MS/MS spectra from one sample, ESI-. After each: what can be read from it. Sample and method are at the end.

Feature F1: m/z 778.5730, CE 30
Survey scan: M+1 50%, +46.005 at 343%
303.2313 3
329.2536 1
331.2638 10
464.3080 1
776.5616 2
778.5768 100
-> Assigned ions: 331.2638 C22H35O2-, 303.2313 C20H31O2-. Lipid PE O-40:5 (C45H82NO7P, [M-H]-); chains and positions are not fixed. Retention 2.2 min.

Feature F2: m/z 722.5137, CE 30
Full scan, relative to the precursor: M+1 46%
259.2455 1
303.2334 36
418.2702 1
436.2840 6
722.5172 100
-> Peaks explained: 436.2840 C21H43NO6P-, 303.2334 C20H31O2-. C41H73NO7P-; most likely C41H74NO7P as [M-H]-. No structure assigned. Class: Glycerophospholipids. Retention 2.2 min.

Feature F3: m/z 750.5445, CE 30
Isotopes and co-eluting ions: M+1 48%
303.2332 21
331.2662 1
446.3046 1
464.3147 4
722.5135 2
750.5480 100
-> Fragment formulas: 464.3147 C23H47NO6P-, 303.2332 C20H31O2-. Lipid PE O-38:5 (C43H78NO7P, [M-H]-); chains and positions are not fixed. Retention 2.2 min.

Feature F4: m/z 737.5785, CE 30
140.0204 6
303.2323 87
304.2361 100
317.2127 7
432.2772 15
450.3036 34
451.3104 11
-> No confident match or formula. Retention 2.3 min.

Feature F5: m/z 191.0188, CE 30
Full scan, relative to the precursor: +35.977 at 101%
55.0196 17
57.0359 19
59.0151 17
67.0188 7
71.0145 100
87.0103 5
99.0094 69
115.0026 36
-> Fragment formulas: 115.0026 C4H3O4-, 99.0094 C4H3O3-, 71.0145 C3H3O2-. C6H7O7-; most likely C6H8O7 as [M-H]-. No structure assigned. Retention 2.4 min.
Structure candidates for C6H8O7 [M-H]-, most likely first: Citric acid, O=C(O)CC(O)(CC(=O)O)C(=O)O (14%); 3,5,6-trihydroxy-4-oxooxane-2-carboxylic acid, O=C1C(O)C(O)OC(C(=O)O)C1O (12%); Isocitric acid, O=C(O)CC(C(=O)O)C(O)C(=O)O (10%); Glucaro-1,4-lactone, O=C1OC(C(O)C(=O)O)C(O)C1O (8%); something else (56%)

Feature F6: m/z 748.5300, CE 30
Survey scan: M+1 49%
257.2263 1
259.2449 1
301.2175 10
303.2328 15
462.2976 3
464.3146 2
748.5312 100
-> Assigned ions: 464.3146 C23H47NO6P-, 462.2976 C23H45NO6P-, 303.2328 C20H31O2-, 301.2175 C20H29O2-. C43H75NO7P-; most likely C43H76NO7P as [M-H]-. No structure assigned. Class: Glycerophospholipids. Retention 2.3 min.

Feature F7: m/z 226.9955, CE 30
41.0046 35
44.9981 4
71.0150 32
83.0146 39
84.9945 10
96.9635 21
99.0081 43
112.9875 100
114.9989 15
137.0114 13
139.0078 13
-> C6H8ClO7-; most likely C6H8O7 as [M+Cl]-. No structure assigned. Another ion of the same compound would help confirm this. Retention 2.4 min.

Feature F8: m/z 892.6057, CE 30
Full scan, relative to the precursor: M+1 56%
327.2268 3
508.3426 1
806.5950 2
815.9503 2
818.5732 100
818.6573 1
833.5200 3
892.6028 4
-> Lipid PC 40:6 (C48H84NO8P, [M+CH3COO]-); chains and positions are not fixed. Retention 2.2 min.

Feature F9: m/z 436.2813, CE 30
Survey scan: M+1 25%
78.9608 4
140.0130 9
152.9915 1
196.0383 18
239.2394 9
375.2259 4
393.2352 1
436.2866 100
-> Fragments: 239.2394 C16H31O-, 196.0383 C5H11NO5P-. Composition C21H43NO6P-; not identified further. Class: Glycerophospholipids. Retention 2.3 min.

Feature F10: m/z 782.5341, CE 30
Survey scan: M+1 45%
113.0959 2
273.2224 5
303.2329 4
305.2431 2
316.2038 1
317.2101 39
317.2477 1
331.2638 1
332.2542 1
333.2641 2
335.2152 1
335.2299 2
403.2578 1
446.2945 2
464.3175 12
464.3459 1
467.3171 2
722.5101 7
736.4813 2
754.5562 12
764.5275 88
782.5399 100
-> No confident match or formula. Retention 2.3 min.

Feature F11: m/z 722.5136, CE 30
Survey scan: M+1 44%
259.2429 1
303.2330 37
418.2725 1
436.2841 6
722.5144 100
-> Fragment formulas: 436.2841 C21H43NO6P-, 303.2330 C20H31O2-. C41H73NO7P-; most likely C41H74NO7P as [M-H]-. No structure assigned. Class: Glycerophospholipids. Retention 2.3 min.

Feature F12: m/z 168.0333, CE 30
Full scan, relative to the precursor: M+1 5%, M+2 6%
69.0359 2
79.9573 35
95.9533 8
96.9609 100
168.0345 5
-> C4H10NO4S-; most likely C4H11NO4S as [M-H]-. No structure assigned. Class: Organic sulfuric acids and derivatives. Retention 2.4 min.
Structure candidates for C4H11NO4S [M-H]-, most likely first: [2-(dimethylamino)ethoxy]sulfonic acid, CN(C)CCOS(=O)(=O)O (18%); 2-(ethylamino)ethyl hydrogen sulfate, CCNCCOS(=O)(=O)O (7%); (2-amino-2-methylpropyl) hydrogen sulfate, CC(C)(N)COS(=O)(=O)O (3%); something else (72%)

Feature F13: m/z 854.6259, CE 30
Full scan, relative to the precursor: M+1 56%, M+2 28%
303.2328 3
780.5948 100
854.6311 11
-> C48H89NO9P-; most likely C46H86NO7P as [M+CH3COO]-. No structure assigned. Class: Glycerophospholipids. Retention 2.2 min.

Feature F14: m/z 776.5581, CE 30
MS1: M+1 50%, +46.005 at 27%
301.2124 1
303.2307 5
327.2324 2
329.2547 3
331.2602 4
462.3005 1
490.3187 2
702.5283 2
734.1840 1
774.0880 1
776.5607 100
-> Main product ions: 462.3005 C23H45NO6P-, 303.2307 C20H31O2-. C45H79NO7P-; most likely C45H80NO7P as [M-H]-. No structure assigned. Class: Glycerophospholipids. Retention 2.2 min.

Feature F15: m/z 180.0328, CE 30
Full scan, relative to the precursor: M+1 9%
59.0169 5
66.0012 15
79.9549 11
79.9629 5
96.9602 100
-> C5H10NO4S-; most likely C5H11NO4S as [M-H]-. No structure assigned. Retention 2.4 min.

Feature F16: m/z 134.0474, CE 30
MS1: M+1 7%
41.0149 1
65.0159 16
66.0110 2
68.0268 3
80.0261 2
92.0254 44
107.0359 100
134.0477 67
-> Fragments: 107.0359 C4H3N4-, 92.0254 C4H2N3-. [M-H]- of Adenine (C5H5N5); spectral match. c1nc2c(N)ncnc2[nH]1. Compound class: Imidazopyrimidines. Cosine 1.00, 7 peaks. Retention 2.5 min.

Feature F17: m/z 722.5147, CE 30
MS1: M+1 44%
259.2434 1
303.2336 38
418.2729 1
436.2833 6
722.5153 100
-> Fragments: 436.2833 C21H43NO6P-, 303.2336 C20H31O2-. C41H73NO7P-; most likely C41H74NO7P as [M-H]-. No structure assigned. Class: Glycerophospholipids. Retention 2.3 min.

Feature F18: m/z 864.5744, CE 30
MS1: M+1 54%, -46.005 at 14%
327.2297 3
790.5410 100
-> Composition C48H83NO10P-; not identified further. Class: Glycerophospholipids. Retention 2.3 min.

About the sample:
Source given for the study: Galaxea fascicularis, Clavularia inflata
Mass spectrometer: ABI Sciex 6600 TripleTOF
Study design: Two symbiotic corals, the stony coral Galaxea fascicularis and the soft coral Clavularia inflata, were exposed to acute heat stress (33 °C for 72 h) or kept at 27 °C. Whole holobiont metabolomes were compared to identify lineage-specific thermal responses.
Treatment: heat stress (33 °C)
Method: HILIC, negative mode
Material: whole coral holobiont
Time: 72 h
Sample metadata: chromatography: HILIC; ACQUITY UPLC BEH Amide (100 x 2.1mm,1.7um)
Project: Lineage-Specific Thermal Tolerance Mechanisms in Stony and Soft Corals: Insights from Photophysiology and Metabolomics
